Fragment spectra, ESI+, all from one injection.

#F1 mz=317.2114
67.055	597	C5H7+
81.071	358	C6H9+
107.086	493	C8H11+
109.102	999	C8H13+
119.086	579	C9H11+
123.081	318	C8H11O+
137.096	701	C9H13O+
151.075	719	C9H11O2+
207.138	331	C13H19O2+
317.211	807	C20H29O3+ (precursor)
What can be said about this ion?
C20H29O3+; most likely C20H28O3 as [M+H]+. No structure assigned. Confidence 0.78. Collision energy 27.5.
Ranked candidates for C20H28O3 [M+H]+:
hydroxyretinoate, CC(C=CC1=C(C)C(O)CCC1(C)C)=CC=CC(C)=CC(=O)O: 18%
CC(C=CC1=C(C)C(=O)C(O)CC1(C)C)=CC=CC(C)=CCO: 7%
CC(C=CC=C(C)C=CC(=O)C1(C)CC(O)CC1(C)C)=CC=O: 5%
CC(C=CC=C(C)C=CC12OC1(C)CC(O)CC2(C)C)=CC=O (in silico): 3%
something else: 67%

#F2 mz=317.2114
67.055	643	C5H7+
81.071	343	C6H9+
107.086	455	C8H11+
109.102	999	C8H13+
119.086	678	C9H11+
123.081	314	C8H11O+
137.096	728	C9H13O+
151.075	698	C9H11O2+
207.138	366	C13H19O2+
317.211	931	C20H29O3+ (precursor)
Identity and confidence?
C20H29O3+; most likely C20H28O3 as [M+H]+. No structure assigned. Confidence 0.79. Collision energy 27.5.
Ranked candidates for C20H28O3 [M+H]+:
hydroxyretinoate, CC(C=CC1=C(C)C(O)CCC1(C)C)=CC=CC(C)=CC(=O)O: 18%
CC(C=CC1=C(C)C(=O)C(O)CC1(C)C)=CC=CC(C)=CCO: 7%
CC(C=CC=C(C)C=CC(=O)C1(C)CC(O)CC1(C)C)=CC=O: 5%
CC(C=CC=C(C)C=CC12OC1(C)CC(O)CC2(C)C)=CC=O (in silico): 3%
something else: 67%

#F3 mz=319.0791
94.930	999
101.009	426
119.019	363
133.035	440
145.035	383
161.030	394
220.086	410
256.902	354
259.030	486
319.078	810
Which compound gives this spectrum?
Unassigned. Collision energy 27.5.

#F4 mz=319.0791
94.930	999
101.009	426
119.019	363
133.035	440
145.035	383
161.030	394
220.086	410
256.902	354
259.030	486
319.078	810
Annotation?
Unassigned. Collision energy 27.5.

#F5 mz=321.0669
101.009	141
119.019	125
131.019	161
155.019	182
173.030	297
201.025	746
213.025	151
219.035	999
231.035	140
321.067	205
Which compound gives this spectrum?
No annotation. Collision energy 27.5.

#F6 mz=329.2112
71.050	223	C4H7O+
98.985	316
125.096	158	C8H13O+
127.112	126	C8H15O+
133.065	999	C9H9O+
225.128	142	C16H17O+
241.159	132	C17H21O+ (C4H8O2 lost)
243.138	254	C16H19O2+ (C5H10O lost)
311.200	197
329.211	669	C21H29O3+ (precursor)
What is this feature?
Composition C21H29O3+; not identified further. Confidence 1.00. Collision energy 27.5.

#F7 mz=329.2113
71.050	151	C4H7O+
79.055	105	C6H7+
98.985	858
105.070	113	C8H9+
125.096	102	C8H13O+
127.112	135	C8H15O+
133.065	999	C9H9O+
225.127	139	C16H17O+
311.201	158	C21H27O2+ (H2O lost)
329.211	160	C21H29O3+ (precursor)
Best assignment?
Composition C21H29O3+; not identified further. Confidence 1.00. Collision energy 27.5.

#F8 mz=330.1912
69.071	333	C5H9+
72.082	140	C4H10N+
86.061	400	C4H8NO+
98.985	273
109.065	116	C7H9O+
116.107	188	C6H14NO+
137.060	121	C8H9O2+
198.113	878	C10H16NO3+
216.123	999	C10H18NO4+
312.181	191	C16H26NO5+ (H2O lost)
Identity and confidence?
C16H28NO6+; most likely C16H27NO6 as [M+H]+. No structure assigned. Confidence 0.75. Collision energy 27.5.

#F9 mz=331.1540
91.055	330	C7H7+
98.985	246
137.060	827	C8H9O2+
151.076	999	C9H11O2+
163.076	263	C10H11O2+
189.091	388	C12H13O2+
195.081	269	C14H11O+
227.106	319	C15H15O2+
255.102	331	C16H15O3+ (C3H8O2 lost)
287.128	495	C17H19O4+ (C2H4O lost)
Annotation?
Composition C19H23O5+; not identified further. Confidence 1.00. Collision energy 27.5.

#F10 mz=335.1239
200.071	197	C12H10NO2+
229.098	427	C13H13N2O2+
243.113	291	C14H15N2O2+ (C2H4O4 lost)
245.092	509	C13H13N2O3+ (C3H6O3 lost)
271.108	999	C15H15N2O3+ (CH2O2 + H2O lost)
287.103	501	C15H15N2O4+ (CH4O2 lost)
289.119	200	C15H17N2O4+ (CH2O2 lost)
299.103	383	C16H15N2O4+ (2 H2O lost)
317.113	358	C16H17N2O5+ (H2O lost)
335.124	212	C16H19N2O6+ (precursor)
Annotation?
C16H19N2O6+; most likely C16H18N2O6 as [M+H]+. No structure assigned. Confidence 0.82. Collision energy 27.5.

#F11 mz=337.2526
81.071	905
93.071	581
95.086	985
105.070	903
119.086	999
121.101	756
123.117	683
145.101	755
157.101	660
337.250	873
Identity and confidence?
No confident match or formula. Collision energy 27.5.

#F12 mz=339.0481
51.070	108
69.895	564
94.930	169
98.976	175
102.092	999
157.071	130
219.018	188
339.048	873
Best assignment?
No confident match or formula. Collision energy 27.5.

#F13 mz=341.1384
55.055	804	C4H7+
83.050	999	C5H7O+
128.062	145	C10H8+•
129.070	226	C10H9+
142.078	361	C11H10+•
157.101	164	C12H13+
167.086	143	C13H11+
185.096	305	C13H13O+
195.080	158	C14H11O+
213.091	362	C14H13O2+
Which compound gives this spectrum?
Composition C20H21O5+; not identified further. Confidence 1.00. Collision energy 27.5.

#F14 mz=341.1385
119.049	235	C8H7O+
137.060	999	C8H9O2+
147.044	482	C9H7O2+
150.068	415	C9H10O2+•
161.060	233	C10H9O2+
162.068	731	C10H10O2+•
187.075	260	C12H11O2+
291.101	374
323.128	222	C20H19O4+ (H2O lost)
341.139	270	C20H21O5+ (precursor)
Annotation?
Composition C20H21O5+; not identified further. Confidence 1.00. Collision energy 27.5.

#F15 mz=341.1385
91.055	123	C7H7+
105.070	159	C8H9+
137.060	999	C8H9O2+
161.060	304	C10H9O2+
175.076	485	C11H11O2+
187.076	251	C12H11O2+
309.112	169	C19H17O4+ (CH4O lost)
311.129	132	C19H19O4+ (CH2O lost)
323.127	125
341.137	156	C20H21O5+ (precursor)
Which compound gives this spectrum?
Composition C20H21O5+; not identified further. Confidence 1.00. Collision energy 27.5.

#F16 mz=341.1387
55.055	779	C4H7+
83.050	999	C5H7O+
93.071	100	C7H9+
128.062	97
129.070	124	C10H9+
142.078	169	C11H10+•
157.101	142	C12H13+
167.086	91	C13H11+
185.096	212	C13H13O+
213.091	233	C14H13O2+
What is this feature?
Composition C20H21O5+; not identified further. Confidence 1.00. Collision energy 27.5.

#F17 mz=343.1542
55.055	687	C4H7+
81.071	414	C6H9+
83.050	999	C5H7O+
91.055	523	C7H7+
105.070	241	C8H9+
147.117	328	C11H15+
154.078	269	C12H10+•
169.102	260	C13H13+
197.096	344	C14H13O+
243.102	347	C15H15O3+
What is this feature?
Composition C20H23O5+; not identified further. Confidence 0.99. Collision energy 27.5.

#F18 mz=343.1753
67.055	318	C5H7+
81.071	998	C6H9+
91.055	331	C7H7+
105.070	499	C8H9+
119.086	363	C9H11+
123.117	260	C9H15+
147.117	999	C11H15+
165.128	689	C11H17O+
297.170	548	C16H25O5+ (CH2O2 lost)
325.164	307
What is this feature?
Composition C17H27O7+; not identified further. Confidence 0.98. Collision energy 27.5.

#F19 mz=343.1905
55.055	112	C4H7+
71.050	394	C4H7O+
83.050	100	C5H7O+
93.071	96	C7H9+
105.070	110	C8H9+
127.112	999	C8H15O+
145.101	111	C11H13+
189.091	129	C12H13O2+
217.086	265	C13H13O3+
243.102	115	C15H15O3+
What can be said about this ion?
Composition C21H27O4+; not identified further. Confidence 0.99. Collision energy 27.5.

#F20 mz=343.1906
55.055	180	C4H7+
71.050	660	C4H7O+
83.050	219	C5H7O+
111.044	193	C6H7O2+
127.112	338	C8H15O+
173.096	832	C12H13O+
185.096	164	C13H13O+
217.086	243	C13H13O3+
245.154	200	C16H21O2+ (C5H6O2 lost)
343.190	999	C21H27O4+ (precursor)
Best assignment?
Composition C21H27O4+; not identified further. Confidence 0.98. Collision energy 27.5.

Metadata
Study organism: Helianthus annuus
Instrument: Q Exactive
Title: Reference metabolome of Helianthus annuus, several tissues, redundant spectra removed
